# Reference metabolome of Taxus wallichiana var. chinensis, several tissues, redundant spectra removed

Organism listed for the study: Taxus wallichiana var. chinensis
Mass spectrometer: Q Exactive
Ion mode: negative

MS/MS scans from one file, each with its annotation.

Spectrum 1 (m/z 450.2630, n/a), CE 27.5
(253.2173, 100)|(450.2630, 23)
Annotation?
lysophosphatidylethanolamine; LPE 16:1; C21H42NO7P; [M-H]-. The chain is known only by its carbons and double bonds.

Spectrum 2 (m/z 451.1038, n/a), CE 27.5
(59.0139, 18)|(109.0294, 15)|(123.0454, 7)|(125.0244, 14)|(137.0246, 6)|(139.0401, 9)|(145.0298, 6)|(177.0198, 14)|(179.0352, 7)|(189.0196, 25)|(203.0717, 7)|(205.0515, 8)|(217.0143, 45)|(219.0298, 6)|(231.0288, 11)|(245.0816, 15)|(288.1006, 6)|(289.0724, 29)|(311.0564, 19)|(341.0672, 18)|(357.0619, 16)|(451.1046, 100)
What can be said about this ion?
Fragment formulas: 341.0672 C18H13O7-, 311.0564 C17H11O6-, 289.0724 C15H13O6-, 59.0139 C2H3O2-. C24H19O9-; most likely C24H20O9 as [M-H]-. No structure assigned. Likely class: Flavonoids.
Chance of each structure for C24H20O9 [M-H]-: Cinchonain-Ib, O=C1CC(c2ccc(O)c(O)c2)c2c(cc(O)c3c2OC(c2ccc(O)c(O)c2)C(O)C3)O1 (0.06) | O=C1CC(c2ccc(O)cc2)c2c(cc(O)c3c2OC(c2cc(O)c(O)c(O)c2)C(O)C3)O1 (in silico) (0.05) | O=C1CC(c2ccc(O)cc2)c2c(O)cc3c(c2O1)CC(O)C(c1cc(O)c(O)c(O)c1)O3 (in silico) (0.03) | not listed (0.86)

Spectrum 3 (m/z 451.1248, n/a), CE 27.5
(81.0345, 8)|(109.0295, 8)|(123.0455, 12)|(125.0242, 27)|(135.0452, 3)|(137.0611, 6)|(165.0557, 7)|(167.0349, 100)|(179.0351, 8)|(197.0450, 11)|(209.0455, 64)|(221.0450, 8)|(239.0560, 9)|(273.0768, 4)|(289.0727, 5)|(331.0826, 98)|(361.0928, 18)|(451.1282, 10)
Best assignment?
Fragments: 331.0826 C17H15O7-, 209.0455 C10H9O5-, 167.0349 C8H7O4-. Formula C21H24O11, ion [M-H]-. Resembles Aspalathin (O=C(CCc1ccc(O)c(O)c1)c1c(O)cc(O)c(C2OC(CO)C(O)C(O)C2O)c1O) but not peak for peak; possibly an isomer. (Linear 1,3-diarylpropanoids)

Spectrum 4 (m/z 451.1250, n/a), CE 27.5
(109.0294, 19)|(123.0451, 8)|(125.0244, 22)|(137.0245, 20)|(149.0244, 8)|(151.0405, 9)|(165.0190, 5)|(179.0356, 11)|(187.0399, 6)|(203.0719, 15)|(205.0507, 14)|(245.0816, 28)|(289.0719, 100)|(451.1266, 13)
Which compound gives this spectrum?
Assigned ions: 289.0719 C15H13O6-, 245.0816 C14H13O4-, 203.0719 C12H11O3-, 137.0245 C7H5O3-, 125.0244 C6H5O3-, 109.0294 C6H5O2-. C21H23O11-; most likely C21H24O11 as [M-H]-. No structure assigned. Likely class: Flavonoids.
Chance of each structure for C21H24O11 [M-H]-: Catechin 7-O-glucopyranoside, OCC1OC(Oc2cc(O)c3c(c2)OC(c2ccc(O)c(O)c2)C(O)C3)C(O)C(O)C1O (0.42) | Catechin-5-O-glucoside, OCC1OC(Oc2cc(O)cc3c2CC(O)C(c2ccc(O)c(O)c2)O3)C(O)C(O)C1O (0.13) | Catechin 4'-O-glucopyranoside, OCC1OC(Oc2ccc(C3Oc4cc(O)cc(O)c4CC3O)cc2O)C(O)C(O)C1O (0.05) | Catechin 3'-glucoside, OCC1OC(Oc2cc(C3Oc4cc(O)cc(O)c4CC3O)ccc2O)C(O)C(O)C1O (0.04) | OCC1OC(CO)(OC2Cc3c(O)cc(O)cc3OC2c2ccc(O)c(O)c2)C(O)C1O (0.03) | not listed (0.33)

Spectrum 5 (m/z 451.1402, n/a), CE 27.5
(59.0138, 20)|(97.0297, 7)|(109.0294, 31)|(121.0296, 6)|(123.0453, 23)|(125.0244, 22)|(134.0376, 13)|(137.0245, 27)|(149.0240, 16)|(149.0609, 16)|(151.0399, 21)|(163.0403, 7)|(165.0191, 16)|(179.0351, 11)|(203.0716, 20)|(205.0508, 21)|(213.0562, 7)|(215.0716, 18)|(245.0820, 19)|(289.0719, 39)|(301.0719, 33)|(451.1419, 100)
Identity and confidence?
Fragment formulas: 301.0719 C16H13O6-, 289.0719 C15H13O6-. C25H23O8-; most likely C25H24O8 as [M-H]-. No structure assigned. Likely class: Flavonoids.

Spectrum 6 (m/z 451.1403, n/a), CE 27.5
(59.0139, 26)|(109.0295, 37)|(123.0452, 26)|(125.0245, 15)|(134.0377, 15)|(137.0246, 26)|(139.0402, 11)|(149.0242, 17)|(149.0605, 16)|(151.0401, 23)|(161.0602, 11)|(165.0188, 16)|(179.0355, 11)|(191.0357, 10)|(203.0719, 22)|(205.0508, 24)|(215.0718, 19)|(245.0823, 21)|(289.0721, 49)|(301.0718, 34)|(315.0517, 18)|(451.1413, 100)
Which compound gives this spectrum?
Main product ions: 301.0718 C16H13O6-, 289.0721 C15H13O6-, 137.0246 C7H5O3-, 123.0452 C7H7O2-, 109.0295 C6H5O2-, 59.0139 C2H3O2-. C25H23O8-; most likely C25H24O8 as [M-H]-. No structure assigned. Likely class: Flavonoids.

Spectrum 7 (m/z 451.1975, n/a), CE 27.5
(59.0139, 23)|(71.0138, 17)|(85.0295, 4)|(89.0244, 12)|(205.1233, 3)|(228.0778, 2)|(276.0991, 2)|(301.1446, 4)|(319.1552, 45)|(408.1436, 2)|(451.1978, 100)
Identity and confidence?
Main product ions: 319.1552 C18H23O5-, 301.1446 C18H21O4-, 89.0244 C3H5O3-, 85.0295 C4H5O2-, 71.0138 C3H3O2-, 59.0139 C2H3O2-. C23H31O9-; most likely C23H32O9 as [M-H]-. No structure assigned.

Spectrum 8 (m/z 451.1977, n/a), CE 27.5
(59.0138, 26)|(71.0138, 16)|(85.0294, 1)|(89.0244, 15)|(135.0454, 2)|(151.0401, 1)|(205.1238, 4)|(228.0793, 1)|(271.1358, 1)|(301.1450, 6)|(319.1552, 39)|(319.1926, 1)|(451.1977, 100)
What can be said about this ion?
Fragment formulas: 319.1552 C18H23O5-, 301.1450 C18H21O4-, 205.1238 C13H17O2-, 89.0244 C3H5O3-, 71.0138 C3H3O2-, 59.0138 C2H3O2-. C23H31O9-; most likely C23H32O9 as [M-H]-. No structure assigned.

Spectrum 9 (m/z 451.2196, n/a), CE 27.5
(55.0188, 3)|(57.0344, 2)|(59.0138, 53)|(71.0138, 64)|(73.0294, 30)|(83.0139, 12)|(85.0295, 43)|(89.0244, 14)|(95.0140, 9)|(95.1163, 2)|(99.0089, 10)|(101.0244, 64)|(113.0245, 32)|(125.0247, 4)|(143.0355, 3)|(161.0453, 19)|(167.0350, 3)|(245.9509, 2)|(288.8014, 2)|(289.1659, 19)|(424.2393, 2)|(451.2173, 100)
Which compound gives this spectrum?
Assigned ions: 101.0244 C4H5O3-, 85.0295 C4H5O2-, 71.0138 C3H3O2-, 59.0138 C2H3O2-. The ion is C20H35O11-.

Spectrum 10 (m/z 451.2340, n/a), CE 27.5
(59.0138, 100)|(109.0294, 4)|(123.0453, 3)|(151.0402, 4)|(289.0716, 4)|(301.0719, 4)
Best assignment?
Peaks explained: 109.0294 C6H5O2-, 59.0138 C2H3O2-. C24H35O8-; most likely C24H36O8 as [M-H]-. No structure assigned.

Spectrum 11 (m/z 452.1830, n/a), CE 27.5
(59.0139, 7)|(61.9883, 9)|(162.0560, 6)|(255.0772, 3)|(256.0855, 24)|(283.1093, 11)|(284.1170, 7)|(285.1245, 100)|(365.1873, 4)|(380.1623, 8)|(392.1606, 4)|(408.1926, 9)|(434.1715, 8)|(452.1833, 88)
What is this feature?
Ion formula probably C24H26N3O6-.

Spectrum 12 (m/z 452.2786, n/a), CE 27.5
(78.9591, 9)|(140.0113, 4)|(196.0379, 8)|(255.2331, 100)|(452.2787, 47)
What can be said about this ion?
Main product ions: 255.2331 C16H31O2-, 196.0379 C5H11NO5P-, 140.0113 C2H7NO4P-, 78.9591 O3P-. lysophosphatidylethanolamine; LPE 16:0; C21H44NO7P; [M-H]-.

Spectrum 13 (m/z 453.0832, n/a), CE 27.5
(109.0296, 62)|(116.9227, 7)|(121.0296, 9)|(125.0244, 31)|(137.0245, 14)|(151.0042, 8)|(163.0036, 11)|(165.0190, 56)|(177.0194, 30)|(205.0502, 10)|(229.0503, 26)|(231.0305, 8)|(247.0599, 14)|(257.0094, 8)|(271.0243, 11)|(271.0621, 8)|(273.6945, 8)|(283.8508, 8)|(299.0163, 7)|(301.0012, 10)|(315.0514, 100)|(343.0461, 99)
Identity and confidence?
Peaks explained: 343.0461 C17H11O8-, 315.0514 C16H11O7-, 165.0190 C8H5O4-, 109.0296 C6H5O2-. Ion formula probably C23H17O10-.

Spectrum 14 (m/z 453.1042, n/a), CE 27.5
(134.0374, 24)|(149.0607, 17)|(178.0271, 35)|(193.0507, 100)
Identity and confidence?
Main product ions: 193.0507 C10H9O4-, 149.0607 C9H9O2-. C20H21O12-; most likely C20H22O12 as [M-H]-. No structure assigned.

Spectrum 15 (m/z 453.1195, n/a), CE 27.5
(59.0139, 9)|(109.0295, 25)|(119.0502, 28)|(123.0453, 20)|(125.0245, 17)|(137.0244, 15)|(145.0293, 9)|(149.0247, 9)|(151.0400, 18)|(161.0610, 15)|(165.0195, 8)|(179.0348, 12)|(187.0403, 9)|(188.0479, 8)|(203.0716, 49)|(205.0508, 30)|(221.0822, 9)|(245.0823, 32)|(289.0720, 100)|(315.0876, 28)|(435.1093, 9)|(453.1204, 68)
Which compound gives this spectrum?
Fragments: 289.0720 C15H13O6-, 203.0716 C12H11O3-. C24H21O9-; most likely C24H22O9 as [M-H]-. No structure assigned.

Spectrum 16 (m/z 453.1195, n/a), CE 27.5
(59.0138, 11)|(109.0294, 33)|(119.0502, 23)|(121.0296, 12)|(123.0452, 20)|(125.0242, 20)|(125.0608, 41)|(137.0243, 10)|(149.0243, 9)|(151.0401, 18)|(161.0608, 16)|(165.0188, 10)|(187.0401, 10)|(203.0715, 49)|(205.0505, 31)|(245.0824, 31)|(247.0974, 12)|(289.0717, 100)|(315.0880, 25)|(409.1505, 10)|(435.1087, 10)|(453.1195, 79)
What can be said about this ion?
Fragments: 289.0717 C15H13O6-, 245.0824 C14H13O4-, 205.0505 C11H9O4-, 203.0715 C12H11O3-, 125.0608 C7H9O2-, 109.0294 C6H5O2-. C24H21O9-; most likely C24H22O9 as [M-H]-. No structure assigned.

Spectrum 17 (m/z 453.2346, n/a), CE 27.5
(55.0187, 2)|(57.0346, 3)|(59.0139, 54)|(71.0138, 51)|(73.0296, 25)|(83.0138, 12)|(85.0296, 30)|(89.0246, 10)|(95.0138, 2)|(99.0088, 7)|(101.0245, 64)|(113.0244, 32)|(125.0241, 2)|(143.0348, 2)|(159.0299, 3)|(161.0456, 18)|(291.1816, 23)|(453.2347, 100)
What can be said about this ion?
Fragments: 113.0244 C5H5O3-, 101.0245 C4H5O3-, 71.0138 C3H3O2-, 59.0139 C2H3O2-. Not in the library, but it fragments like a known compound (CC(C)CCC(O)CCOC1OC(CO)C(O)C(O)C1OC1OC(CO)C(O)C(O)C1O) offset by -15.9949 = -O. (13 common, 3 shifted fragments) Likely C20H38O11, observed as [M-H]-. Probably one oxygen fewer (a deoxy form); the site is not known.

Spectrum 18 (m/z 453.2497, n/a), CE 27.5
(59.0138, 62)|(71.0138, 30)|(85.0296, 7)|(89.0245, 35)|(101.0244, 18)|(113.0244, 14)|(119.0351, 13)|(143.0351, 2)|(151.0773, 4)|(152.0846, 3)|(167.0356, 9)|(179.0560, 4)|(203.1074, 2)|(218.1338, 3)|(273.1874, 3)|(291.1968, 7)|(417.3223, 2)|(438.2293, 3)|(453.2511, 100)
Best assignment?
Fragment formulas: 89.0245 C3H5O3-, 71.0138 C3H3O2-, 59.0138 C2H3O2-. C24H37O8-; most likely C24H38O8 as [M-H]-. No structure assigned.
Chance of each structure for C24H38O8 [M-H]-: CC(C=CC1(O)C(C)=CC(=O)CC1(C)C)=CCCC(C)OC1OC(CO)C(O)C(O)C1O (0.22) | not listed (0.78)

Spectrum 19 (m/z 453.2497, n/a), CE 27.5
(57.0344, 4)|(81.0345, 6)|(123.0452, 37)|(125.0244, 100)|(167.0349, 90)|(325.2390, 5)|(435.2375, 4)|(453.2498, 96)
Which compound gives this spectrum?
Peaks explained: 167.0349 C8H7O4-, 125.0244 C6H5O3-, 123.0452 C7H7O2-. C24H37O8-; most likely C24H38O8 as [M-H]-. No structure assigned. Likely class: Fatty Acyls.

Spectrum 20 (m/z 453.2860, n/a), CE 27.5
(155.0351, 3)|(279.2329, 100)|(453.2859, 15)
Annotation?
C25H41O7-; most likely C25H42O7 as [M-H]-. No structure assigned.
